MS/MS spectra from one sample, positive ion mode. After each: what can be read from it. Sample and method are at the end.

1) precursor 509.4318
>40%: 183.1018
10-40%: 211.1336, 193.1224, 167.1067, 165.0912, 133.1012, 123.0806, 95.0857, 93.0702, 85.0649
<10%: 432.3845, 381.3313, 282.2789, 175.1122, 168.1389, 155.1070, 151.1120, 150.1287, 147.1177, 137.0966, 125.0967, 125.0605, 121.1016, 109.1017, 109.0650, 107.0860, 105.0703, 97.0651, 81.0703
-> Ion formula probably C30H57N2O4+. Another ion of the same compound would help confirm this. Observed at 11.7 min.
Fragment ions: 81.0703 C6H9+; 85.0649 C5H9O+; 93.0702 C7H9+; 95.0857 C7H11+; 97.0651 C6H9O+; 105.0703 C8H9+; 107.0860 C8H11+; 109.0650 C7H9O+; 109.1017 C8H13+; 125.0605 C7H9O2+; 125.0967 C8H13O+; 137.0966 C9H13O+; 147.1177 C11H15+; 150.1287 C10H16N+; 151.1120 C10H15O+; 155.1070 C9H15O2+; 165.0912 C10H13O2+; 167.1067 C10H15O2+; 168.1389 C10H18NO+; 175.1122 C12H15O+; 183.1018 C10H15O3+; 193.1224 C12H17O2+; 211.1336 C12H19O3+; 282.2789 C18H36NO+; 432.3845 C28H50NO2+ loss of C2H7NO2

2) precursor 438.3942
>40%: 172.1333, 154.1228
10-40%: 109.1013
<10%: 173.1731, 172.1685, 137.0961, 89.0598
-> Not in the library, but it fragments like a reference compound (CCCCCCCCCCCCCCCCCC(=O)NCCCC(=O)O) offset by +68.0626 = +C5H8. Ion C27H52NO3+, neutral C27H51NO3. The link is tentative. Observed at 12.0 min.
Fragment ions: 109.1013 C8H13+; 137.0961 C9H13O+; 154.1228 C9H16NO+; 172.1333 C9H18NO2+

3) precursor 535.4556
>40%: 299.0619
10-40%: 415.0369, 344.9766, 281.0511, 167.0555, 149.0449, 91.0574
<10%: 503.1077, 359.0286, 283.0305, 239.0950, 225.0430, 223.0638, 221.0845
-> No annotation. Observed at 12.4 min.

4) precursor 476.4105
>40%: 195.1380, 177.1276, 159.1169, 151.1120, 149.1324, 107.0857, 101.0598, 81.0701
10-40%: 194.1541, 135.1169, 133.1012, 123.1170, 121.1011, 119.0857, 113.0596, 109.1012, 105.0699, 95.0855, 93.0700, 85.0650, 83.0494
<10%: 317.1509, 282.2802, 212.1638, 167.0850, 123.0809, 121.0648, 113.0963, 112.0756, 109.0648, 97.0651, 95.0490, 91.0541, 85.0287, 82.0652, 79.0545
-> Ion formula probably C30H54NO3+. Observed at 12.2 min.
Fragment ions: 79.0545 C6H7+; 81.0701 C6H9+; 82.0652 C5H8N+; 83.0494 C5H7O+; 85.0287 C4H5O2+; 85.0650 C5H9O+; 91.0541 C7H7+; 93.0700 C7H9+; 95.0490 C6H7O+; 95.0855 C7H11+; 97.0651 C6H9O+; 101.0598 C5H9O2+; 105.0699 C8H9+; 107.0857 C8H11+; 109.0648 C7H9O+; 109.1012 C8H13+; 112.0756 C6H10NO+; 113.0596 C6H9O2+; 113.0963 C7H13O+; 119.0857 C9H11+; 121.0648 C8H9O+; 123.1170 C9H15+; 135.1169 C10H15+; 149.1324 C11H17+; 151.1120 C10H15O+; 159.1169 C12H15+; 167.0850 C13H11+; 177.1276 C12H17O+; 194.1541 C12H20NO+; 195.1380 C12H19O2+; 212.1638 C12H22NO2+; 282.2802 C18H36NO+

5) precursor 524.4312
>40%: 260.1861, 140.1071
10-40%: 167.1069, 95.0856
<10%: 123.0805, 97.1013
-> Ion formula C31H58NO5+; adduct and structure open. Observed at 11.8 min.
Fragment ions: 95.0856 C7H11+; 97.1013 C7H13+; 140.1071 C8H14NO+; 167.1069 C10H15O2+; 260.1861 C13H26NO4+

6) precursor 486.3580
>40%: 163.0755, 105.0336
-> Ion formula probably C30H48NO4+. Observed at 12.0 min.
Fragment ions: 105.0336 C7H5O+; 163.0755 C10H11O2+

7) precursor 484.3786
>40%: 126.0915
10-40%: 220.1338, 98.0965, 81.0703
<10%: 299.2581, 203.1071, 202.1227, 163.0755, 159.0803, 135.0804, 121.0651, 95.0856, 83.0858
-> Ion formula probably C31H50NO3+. Observed at 12.1 min.
Fragment ions: 81.0703 C6H9+; 83.0858 C6H11+; 95.0856 C7H11+; 98.0965 C6H12N+; 121.0651 C8H9O+; 126.0915 C7H12NO+; 159.0803 C11H11O+; 163.0755 C10H11O2+; 202.1227 C13H16NO+; 203.1071 C13H15O2+; 220.1338 C13H18NO2+; 299.2581 C18H35O3+

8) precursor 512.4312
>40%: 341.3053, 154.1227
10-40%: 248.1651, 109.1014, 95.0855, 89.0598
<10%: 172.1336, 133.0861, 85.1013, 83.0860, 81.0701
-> Ion formula probably C30H58NO5+. Another ion of the same compound would help confirm this. Observed at 12.6 min.
Fragment ions: 81.0701 C6H9+; 83.0860 C6H11+; 85.1013 C6H13+; 95.0855 C7H11+; 109.1014 C8H13+; 154.1227 C9H16NO+; 172.1336 C9H18NO2+; 248.1651 C15H22NO2+; 341.3053 C21H41O3+

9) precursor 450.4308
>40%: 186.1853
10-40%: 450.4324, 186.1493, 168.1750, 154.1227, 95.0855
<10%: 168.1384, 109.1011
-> Ion formula C29H56NO2+; adduct and structure open. Observed at 12.3 min.
Fragment ions: 95.0855 C7H11+; 109.1011 C8H13+; 154.1227 C9H16NO+; 168.1384 C10H18NO+; 168.1750 C11H22N+; 186.1493 C10H20NO2+; 186.1853 C11H24NO+; 450.4324 precursor

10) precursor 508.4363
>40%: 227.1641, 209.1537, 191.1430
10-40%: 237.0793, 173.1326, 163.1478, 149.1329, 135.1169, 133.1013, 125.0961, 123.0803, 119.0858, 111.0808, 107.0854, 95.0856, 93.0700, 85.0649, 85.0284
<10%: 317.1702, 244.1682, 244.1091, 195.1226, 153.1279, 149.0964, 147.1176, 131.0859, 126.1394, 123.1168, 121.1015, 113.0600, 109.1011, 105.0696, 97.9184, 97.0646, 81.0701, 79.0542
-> Ion formula C31H58NO4+; adduct and structure open. Observed at 12.2 min.
Fragment ions: 79.0542 C6H7+; 81.0701 C6H9+; 85.0284 C4H5O2+; 85.0649 C5H9O+; 93.0700 C7H9+; 95.0856 C7H11+; 97.0646 C6H9O+; 105.0696 C8H9+; 107.0854 C8H11+; 109.1011 C8H13+; 111.0808 C7H11O+; 113.0600 C6H9O2+; 119.0858 C9H11+; 123.1168 C9H15+; 125.0961 C8H13O+; 131.0859 C10H11+; 135.1169 C10H15+; 147.1176 C11H15+; 149.1329 C11H17+; 153.1279 C10H17O+; 163.1478 C12H19+; 173.1326 C13H17+; 191.1430 C13H19O+; 209.1537 C13H21O2+; 227.1641 C13H23O3+

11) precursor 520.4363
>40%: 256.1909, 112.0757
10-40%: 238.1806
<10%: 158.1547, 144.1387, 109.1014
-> Ion formula probably C32H58NO4+. Observed at 12.0 min.
Fragment ions: 109.1014 C8H13+; 112.0757 C6H10NO+; 144.1387 C8H18NO+; 158.1547 C9H20NO+; 238.1806 C14H24NO2+; 256.1909 C14H26NO3+

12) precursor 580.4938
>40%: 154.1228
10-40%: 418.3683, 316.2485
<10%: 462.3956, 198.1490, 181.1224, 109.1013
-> Likely formula C35H65NO5 ([M+H]+, ion C35H66NO5+). Observed at 12.8 min.
Structure candidates for C35H65NO5 [M+H]+, most likely first: CCCCCCCCC=CCCCCCCCC(=O)NCC1(CC(=O)OCCOCCOCCCC)CCCCC1 (in silico) (0.17); something else (0.83)
Fragment ions: 109.1013 C8H13+; 154.1228 C9H16NO+; 181.1224 C11H17O2+; 198.1490 C11H20NO2+; 316.2485 C17H34NO4+; 418.3683 C27H48NO2+; 462.3956 C29H52NO3+

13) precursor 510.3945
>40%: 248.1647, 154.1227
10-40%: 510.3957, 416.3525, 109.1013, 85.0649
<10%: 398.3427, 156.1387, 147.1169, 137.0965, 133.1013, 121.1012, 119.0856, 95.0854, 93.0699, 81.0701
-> Ion formula C33H52NO3+; adduct and structure open. Observed at 11.9 min.
Fragment ions: 81.0701 C6H9+; 85.0649 C5H9O+; 93.0699 C7H9+; 95.0854 C7H11+; 109.1013 C8H13+; 119.0856 C9H11+; 137.0965 C9H13O+; 147.1169 C11H15+; 154.1227 C9H16NO+; 156.1387 C9H18NO+; 248.1647 C15H22NO2+; 398.3427 C27H44NO+; 416.3525 C27H46NO2+ loss of C6H6O; 510.3957 precursor

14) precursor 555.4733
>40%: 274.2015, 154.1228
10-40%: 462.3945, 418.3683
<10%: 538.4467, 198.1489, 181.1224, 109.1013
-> Ion formula C32H63N2O5+; adduct and structure open. Observed at 12.0 min.
Fragment ions: 109.1013 C8H13+; 154.1228 C9H16NO+; 181.1224 C11H17O2+; 198.1489 C11H20NO2+; 274.2015 C14H28NO4+; 462.3945 C29H52NO3+ loss of C3H11NO2; 538.4467 C32H60NO5+ loss of NH3

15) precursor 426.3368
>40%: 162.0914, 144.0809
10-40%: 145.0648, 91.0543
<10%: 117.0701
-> Ion formula C28H44NO2+; adduct and structure open. Observed at 11.8 min.
Fragment ions: 91.0543 C7H7+; 117.0701 C9H9+; 144.0809 C10H10N+; 145.0648 C10H9O+; 162.0914 C10H12NO+

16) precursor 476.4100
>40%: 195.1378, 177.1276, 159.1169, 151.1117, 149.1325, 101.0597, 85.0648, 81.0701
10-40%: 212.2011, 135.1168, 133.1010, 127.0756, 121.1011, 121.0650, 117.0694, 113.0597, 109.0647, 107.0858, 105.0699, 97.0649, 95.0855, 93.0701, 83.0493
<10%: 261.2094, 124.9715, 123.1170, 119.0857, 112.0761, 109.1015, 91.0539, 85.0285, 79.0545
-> Ion formula probably C30H54NO3+. Observed at 12.9 min.
Fragment ions: 79.0545 C6H7+; 81.0701 C6H9+; 83.0493 C5H7O+; 85.0285 C4H5O2+; 85.0648 C5H9O+; 91.0539 C7H7+; 93.0701 C7H9+; 95.0855 C7H11+; 97.0649 C6H9O+; 101.0597 C5H9O2+; 105.0699 C8H9+; 107.0858 C8H11+; 109.0647 C7H9O+; 109.1015 C8H13+; 112.0761 C6H10NO+; 113.0597 C6H9O2+; 117.0694 C9H9+; 119.0857 C9H11+; 121.0650 C8H9O+; 123.1170 C9H15+; 127.0756 C7H11O2+; 135.1168 C10H15+; 149.1325 C11H17+; 151.1117 C10H15O+; 159.1169 C12H15+; 177.1276 C12H17O+; 195.1378 C12H19O2+; 212.2011 C13H26NO+

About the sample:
Source given for the study: environmental samples
Mass spectrometer: Q Exactive
Study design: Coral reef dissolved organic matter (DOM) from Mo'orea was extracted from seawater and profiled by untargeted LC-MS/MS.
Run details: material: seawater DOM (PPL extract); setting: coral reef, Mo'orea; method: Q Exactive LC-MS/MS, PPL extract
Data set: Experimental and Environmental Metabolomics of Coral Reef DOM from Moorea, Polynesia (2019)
